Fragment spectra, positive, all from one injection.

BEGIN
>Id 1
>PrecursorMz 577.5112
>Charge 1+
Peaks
(93.0690 18) [C7H9+]; (95.0846 100) [C7H11+];
(97.0639 3); (97.1003 38) [C7H13+];
(99.0795 3); (107.0845 14) [C8H11+];
(109.1001 59) [C8H13+]; (111.0791 3);
(111.1158 11) [C8H15+]; (113.0950 2);
(121.0999 32) [C9H13+]; (123.1156 22) [C9H15+];
(125.1320 3); (135.1154 29) [C10H15+];
(137.1312 9) [C10H17+]; (139.1108 3);
(149.1307 9) [C11H17+]; (151.1459 4) [C11H19+];
(163.1463 3); (165.1626 3);
(177.1637 2); (179.1780 3);
(239.2338 2); (247.2397 4) [C18H31+];
(265.2501 4); (577.5143 5) [C37H69O4+ (precursor)]
END
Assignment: Ion C37H69O4+, likely [M+H-H2O]+ of C37H70O5; structure open. Likely class: Glycerolipids. Confidence 0.95. RT = 3445 s

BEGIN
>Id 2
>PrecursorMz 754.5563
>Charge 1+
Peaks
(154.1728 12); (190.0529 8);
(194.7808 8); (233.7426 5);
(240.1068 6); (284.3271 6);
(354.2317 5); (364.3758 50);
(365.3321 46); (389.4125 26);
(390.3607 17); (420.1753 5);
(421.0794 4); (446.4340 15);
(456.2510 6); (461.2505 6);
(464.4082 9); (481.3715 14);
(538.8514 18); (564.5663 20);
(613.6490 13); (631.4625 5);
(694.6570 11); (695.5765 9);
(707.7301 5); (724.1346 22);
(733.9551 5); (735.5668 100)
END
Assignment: Not annotated. RT = 3465 s

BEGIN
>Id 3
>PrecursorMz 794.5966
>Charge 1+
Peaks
(120.9649 2); (124.9985 3);
(146.9801 19); (164.0064 3);
(184.0712 100) [C5H15NO4P+]; (262.2500 6) [C18H32N+];
(589.5483 9) [C39H73O3+]; (611.5306 8);
(631.5583 2); (653.5394 3);
(735.5215 15)
END
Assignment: [M+H]+ of PC O-38:5, C46H84NO7P. Confidence 0.92. RT = 3607 s

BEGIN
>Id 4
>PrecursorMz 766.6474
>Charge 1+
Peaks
(184.0713 4); (252.2659 12) [C17H34N+];
(264.2658 100) [C18H34N+]; (282.2761 11) [C18H36NO+];
(340.3537 3); (586.5859 3);
(588.6006 5) [C40H78NO+]; (604.5959 3)
END
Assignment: Ion C46H88NO7+, likely [M+H-H2O]+ of C46H89NO8; structure open. Likely class: Sphingolipids. Confidence 0.99. RT = 3691 s

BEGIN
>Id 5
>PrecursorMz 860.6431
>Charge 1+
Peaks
(91.0532 7) [C7H7+]; (93.0689 6) [C7H9+];
(95.0846 8) [C7H11+]; (105.0688 4) [C8H9+];
(107.0844 5) [C8H11+]; (109.1001 5) [C8H13+];
(117.0687 3); (119.0844 6) [C9H11+];
(121.0999 7) [C9H13+]; (123.1155 2);
(124.9986 2); (131.0841 5) [C10H11+];
(133.0997 5) [C10H13+]; (135.1156 4);
(145.1000 3); (147.1152 4);
(159.1153 2); (161.1310 2);
(164.0069 2); (184.0712 92) [C5H15NO4P+];
(185.0746 7); (376.3901 16) [C26H50N+];
(387.2852 100) [C25H39O3+]; (394.3989 2);
(474.3650 22) [C26H53NO4P+]; (719.5852 3)
END
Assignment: Composition C51H91NO7P+; not identified further. Likely class: Glycerophospholipids. Confidence 0.93. RT = 3828 s

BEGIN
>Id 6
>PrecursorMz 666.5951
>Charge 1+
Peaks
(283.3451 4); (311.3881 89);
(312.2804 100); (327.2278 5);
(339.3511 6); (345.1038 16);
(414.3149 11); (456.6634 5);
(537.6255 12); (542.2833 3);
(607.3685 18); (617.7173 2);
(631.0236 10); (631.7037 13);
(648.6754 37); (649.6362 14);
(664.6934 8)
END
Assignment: Unknown. RT = 3845 s

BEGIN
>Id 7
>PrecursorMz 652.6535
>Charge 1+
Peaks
(95.0845 4) [C7H11+]; (109.1000 3);
(254.2812 2); (266.2811 27) [C18H36N+];
(284.2914 49) [C18H38NO+]; (297.2757 2);
(302.3018 8) [C18H40NO2+]; (311.2914 2);
(368.3844 26) [C24H50NO+]; (616.6314 7) [C42H82NO+ (2 H2O lost)];
(634.6417 100) [C42H84NO2+ (H2O lost)]
END
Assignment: Ion C42H86NO3+, likely [M+H]+ of C42H85NO3; structure open. Likely class: Sphingolipids. Confidence 0.99. RT = 3851 s

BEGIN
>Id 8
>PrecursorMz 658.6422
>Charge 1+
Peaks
(252.2656 12) [C17H34N+]; (264.2654 100) [C18H34N+];
(280.2965 4) [C19H38N+]; (282.2758 20) [C18H36NO+];
(292.2964 39) [C20H38N+]; (310.3066 7) [C20H40NO+];
(640.6306 3); (658.6392 3) [C44H84NO2+ (precursor)]
END
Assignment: [M+H-H2O]+ of Cer 44:2;O2, C44H85NO3 (rule-based lipid annotation). Only the total of carbons and double bonds is known. RT = 3936 s

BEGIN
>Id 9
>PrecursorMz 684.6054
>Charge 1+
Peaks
(95.0846 23) [C7H11+]; (97.1002 5) [C7H13+];
(109.1001 20) [C8H13+]; (111.1157 3);
(123.1156 8) [C9H15+]; (137.1310 4);
(155.1413 4) [C10H19O+]; (165.1619 4);
(183.1722 22) [C12H23O+]; (211.2031 10) [C14H27O+];
(257.2080 2); (411.3423 11) [C25H47O4+];
(439.3735 75) [C27H51O4+]; (467.4038 100) [C29H55O4+];
(495.4348 20) [C31H59O4+]
END
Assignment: Lipid: TG 38:0 (C41H78O6, [M+NH4]+). RT = 3960 s

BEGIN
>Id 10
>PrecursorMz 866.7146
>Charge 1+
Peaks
(91.0533 5) [C7H7+]; (93.0689 5) [C7H9+];
(95.0846 16) [C7H11+]; (97.1003 6) [C7H13+];
(105.0689 4); (107.0845 4) [C8H11+];
(109.1001 11) [C8H13+]; (117.0686 4) [C9H9+];
(119.0843 6) [C9H11+]; (121.0998 9) [C9H13+];
(123.1156 4) [C9H15+]; (131.0841 7) [C10H11+];
(133.1000 3); (135.1153 9) [C10H15+];
(145.0994 4) [C11H13+]; (146.9801 9);
(149.1307 3); (159.1154 4) [C12H15+];
(184.0712 100); (207.9958 10);
(237.2187 3); (521.4498 48) [C33H61O4+];
(567.4336 5) [C37H59O4+]; (595.4633 5);
(621.4797 4); (649.5107 5) [C43H69O4+];
(683.6559 6); (807.6354 4)
END
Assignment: Lipid: TG 52:7 (C55H92O6, [M+NH4]+). RT = 4102 s

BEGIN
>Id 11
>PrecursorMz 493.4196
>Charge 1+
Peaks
(93.0689 14) [C7H9+]; (95.0846 100) [C7H11+];
(97.0638 3); (97.1002 28) [C7H13+];
(99.0794 2); (107.0844 12) [C8H11+];
(109.1000 41) [C8H13+]; (111.0794 3);
(111.1156 11) [C8H15+]; (121.0998 35) [C9H13+];
(123.1155 16) [C9H15+]; (125.0946 2);
(135.1152 31) [C10H15+]; (137.1309 19) [C10H17+];
(139.1102 3); (149.1307 14) [C11H17+];
(151.1462 3); (153.1257 3);
(155.1412 28) [C10H19O+]; (163.1461 5) [C12H19+];
(165.1619 3); (183.1722 4);
(247.2390 5) [C18H31+]; (265.2497 6) [C18H33O+];
(493.4187 19) [C31H57O4+ (precursor)]
END
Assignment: Composition C31H57O4+; not identified further. Likely class: Glycerolipids. Confidence 0.98. RT = 4117 s

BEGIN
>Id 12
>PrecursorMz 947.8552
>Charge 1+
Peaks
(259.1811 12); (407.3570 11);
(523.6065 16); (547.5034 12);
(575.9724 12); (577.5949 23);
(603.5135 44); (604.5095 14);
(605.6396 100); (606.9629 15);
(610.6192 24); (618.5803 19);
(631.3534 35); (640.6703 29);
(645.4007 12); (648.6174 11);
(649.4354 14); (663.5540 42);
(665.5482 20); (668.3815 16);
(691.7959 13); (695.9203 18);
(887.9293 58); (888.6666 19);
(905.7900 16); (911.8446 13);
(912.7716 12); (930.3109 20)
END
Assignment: Unknown. RT = 4312 s

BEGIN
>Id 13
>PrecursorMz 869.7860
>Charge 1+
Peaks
(95.0847 13) [C7H11+]; (97.1003 6) [C7H13+];
(109.1002 9) [C8H13+]; (119.0843 7) [C9H11+];
(121.0998 8) [C9H13+]; (123.1157 7) [C9H15+];
(131.0841 5) [C10H11+]; (133.0999 9) [C10H13+];
(135.1155 7) [C10H15+]; (137.1311 4);
(145.0998 5) [C11H13+]; (147.1153 5) [C11H15+];
(184.0713 17) [C9H12O4+•]; (189.1617 8) [C14H21+];
(203.1772 32) [C15H23+]; (217.1927 23) [C16H25+];
(231.2084 6) [C17H27+]; (287.2701 7) [C21H35+];
(289.2490 4) [C20H33O+]; (297.2549 23) [C22H33+];
(313.2711 13) [C19H37O3+]; (315.2650 100) [C22H35O+];
(371.2916 11); (537.5178 22) [C35H69O3+];
(553.4894 5); (613.5492 15) [C41H73O3+];
(627.5284 13) [C41H71O4+]; (869.7851 15) [C57H105O5+ (precursor)]
END
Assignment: Ion C57H105O5+, likely [M+H]+ of C57H104O5; structure open. Likely class: Glycerolipids. Confidence 0.95. RT = 4322 s

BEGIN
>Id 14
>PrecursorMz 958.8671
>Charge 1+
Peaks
(93.0690 4) [C7H9+]; (95.0846 29) [C7H11+];
(97.1002 15) [C7H13+]; (107.0844 3);
(109.1001 19) [C8H13+]; (111.1158 9) [C8H15+];
(121.1000 14) [C9H13+]; (123.1156 10) [C9H15+];
(125.1311 2); (135.1154 14) [C10H15+];
(137.1311 6) [C10H17+]; (149.1309 8) [C11H17+];
(151.1469 2); (163.1464 3);
(165.1621 3); (247.2390 6) [C18H31+];
(265.2498 22) [C18H33O+]; (293.2805 10) [C20H37O+];
(321.3115 9) [C22H41O+]; (339.2857 4) [C21H39O3+];
(549.4802 3); (575.4959 6) [C37H67O4+];
(577.5120 14) [C37H69O4+]; (603.5272 39) [C39H71O4+];
(631.5585 50) [C41H75O4+]; (659.5894 100) [C43H79O4+];
(685.6052 11) [C45H81O4+]; (687.6201 6) [C45H83O4+]
END
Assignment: Level 3: TG 58:3 | C61H112O6 | [M+NH4]+. Only the total of carbons and double bonds is known. RT = 4340 s

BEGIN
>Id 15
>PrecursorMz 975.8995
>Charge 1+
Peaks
(95.0847 56) [C7H11+]; (97.1002 34) [C7H13+];
(109.1000 36) [C8H13+]; (111.1158 17) [C8H15+];
(121.0999 16) [C9H13+]; (123.1157 24) [C9H15+];
(135.1156 17) [C10H15+]; (137.1313 12) [C10H17+];
(265.2497 18) [C18H33O+]; (311.2336 33) [C22H31O+];
(349.3427 12) [C24H45O+]; (563.4950 9);
(564.5013 13); (577.5114 24) [C37H69O4+];
(578.5154 35); (591.5270 41) [C38H71O4+];
(592.5307 61); (620.5625 10);
(648.5953 17); (661.6052 12) [C43H81O4+];
(662.6095 21); (674.6096 14);
(675.6185 37) [C39H83N2O6+]; (676.6244 100);
(687.6224 18) [C45H83O4+]; (688.6236 42);
(701.6356 20) [C46H85O4+]; (702.6399 62)
END
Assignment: Formula only (level 4): ion C61H119N2O6+; adduct uncertain. RT = 4388 s

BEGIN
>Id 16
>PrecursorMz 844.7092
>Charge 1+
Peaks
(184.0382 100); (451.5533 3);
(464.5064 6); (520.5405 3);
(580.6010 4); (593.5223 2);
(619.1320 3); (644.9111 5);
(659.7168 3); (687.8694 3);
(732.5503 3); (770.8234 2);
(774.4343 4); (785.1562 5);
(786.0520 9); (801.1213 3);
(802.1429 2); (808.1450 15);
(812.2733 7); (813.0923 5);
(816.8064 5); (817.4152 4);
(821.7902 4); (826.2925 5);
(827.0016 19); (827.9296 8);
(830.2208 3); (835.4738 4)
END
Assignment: Unknown. RT = 4578 s

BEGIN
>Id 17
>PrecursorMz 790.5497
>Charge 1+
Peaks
(183.9992 41) [C3H7NO6P+]; (223.1732 10);
(325.1859 9); (395.1542 10);
(410.3889 13); (431.3694 13) [C25H51O5+];
(475.4657 10); (516.5992 12);
(555.3065 10); (591.4030 50);
(605.5426 48) [C39H73O4+]; (649.6566 100);
(663.5560 22); (697.4146 10);
(731.1204 19); (731.7599 59);
(732.6274 18); (734.6324 9);
(746.6028 16); (747.6224 50);
(748.6277 20); (752.0409 15);
(755.7228 13); (758.3822 16);
(759.9401 20); (771.6559 19);
(772.2886 69); (773.2080 57)
END
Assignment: phosphatidylserine; PS 36:1; C42H80NO10P; [M+H]+. RT = 4732 s

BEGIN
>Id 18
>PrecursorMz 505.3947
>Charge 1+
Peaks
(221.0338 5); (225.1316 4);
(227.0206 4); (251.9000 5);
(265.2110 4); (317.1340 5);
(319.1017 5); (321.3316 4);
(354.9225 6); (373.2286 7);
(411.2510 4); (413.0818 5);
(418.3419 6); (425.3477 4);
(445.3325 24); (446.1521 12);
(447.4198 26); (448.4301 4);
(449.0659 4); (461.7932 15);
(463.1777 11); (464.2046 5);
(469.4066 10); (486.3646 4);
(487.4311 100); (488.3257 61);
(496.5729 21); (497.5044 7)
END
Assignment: Not annotated. RT = 5014 s

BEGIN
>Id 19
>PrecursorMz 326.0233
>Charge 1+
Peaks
(222.9912 3); (223.9756 6);
(224.9763 34) [C8H5N2O2S2+]; (248.9706 2);
(266.0028 43) [C10H8N3O2S2+ (C2H4O2 lost)]; (266.9864 100) [C10H7N2O3S2+ (C2H5NO lost)]
END
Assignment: Formula C12H11N3O4S2 ([M+H]+), rings plus double bonds: 9. No structure assigned. RT = 5173 s

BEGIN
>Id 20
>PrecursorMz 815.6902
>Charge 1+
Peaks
(184.0718 100) [C5H15NO4P+]; (185.1177 8);
(427.8340 6); (469.4118 6);
(487.4779 10) [C29H63N2O3+]; (518.4548 6);
(537.5359 7); (545.4825 6);
(559.4363 30); (561.8162 6);
(573.8097 7); (597.7920 7);
(630.6342 7); (656.0295 6);
(697.3190 8); (699.9580 6);
(703.8918 6); (713.8077 6);
(719.4744 7); (725.9563 5);
(741.8523 14); (755.7423 15);
(756.6693 24); (757.2861 15);
(785.9022 9); (797.7582 55);
(798.8042 20); (806.6667 6)
END
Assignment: SM 42:1;O2, C47H95N2O6P, [M+H]+; sphingomyelin by its class-specific fragments. Sum composition; the individual chains are not resolved. RT = 5375 s

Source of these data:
Sample origin: Homo sapiens
Mass spectrometer: LTQ Orbitrap Velos
Preparation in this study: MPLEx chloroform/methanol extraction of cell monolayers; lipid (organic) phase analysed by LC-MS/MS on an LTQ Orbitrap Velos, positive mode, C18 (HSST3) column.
Strain: Calu-3
Treatment: pandemic H1N1 influenza virus (Cal04)
Time: 24 h
Method: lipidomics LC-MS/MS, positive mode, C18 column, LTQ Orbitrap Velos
Material: cultured lung cells, lipid extract
Extract: MPLEx chloroform/methanol, organic phase (lipids)
Title: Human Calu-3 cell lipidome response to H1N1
